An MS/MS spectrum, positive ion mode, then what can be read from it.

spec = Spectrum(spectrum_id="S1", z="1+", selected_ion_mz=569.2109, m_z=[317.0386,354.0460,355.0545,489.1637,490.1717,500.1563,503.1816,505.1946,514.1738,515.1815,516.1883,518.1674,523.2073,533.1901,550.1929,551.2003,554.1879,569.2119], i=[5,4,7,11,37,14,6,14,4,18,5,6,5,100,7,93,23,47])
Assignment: Precursor ion composition C27H34N2NaO10+; no structure assigned. RT = 356 s.
Peak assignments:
  317.0386 C12H10N2NaO7+
  355.0545 C15H12N2NaO7+
  490.1717 C24H28NO10+ (loss of C3H6NNa)
  500.1563 C25H26NO10+ (loss of C2H8NNa)
  505.1946 C26H30N2NaO7+ (loss of CH2O2 + H2O)
  516.1883 C26H30NO10+ (loss of CH4NNa)
  523.2073 C26H32N2NaO8+ (loss of CH2O2)
  551.2003 C27H32N2NaO9+ (loss of H2O)
  554.1879 C26H31N2NaO10+•
  569.2119 C27H34N2NaO10+ precursor

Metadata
Sample origin: Alteromonas
Mass spectrometer: Q Exactive
Genotype: wild type
Medium: iron-supplemented medium
Method: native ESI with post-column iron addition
Extract: PPL SPE, not acidified
Data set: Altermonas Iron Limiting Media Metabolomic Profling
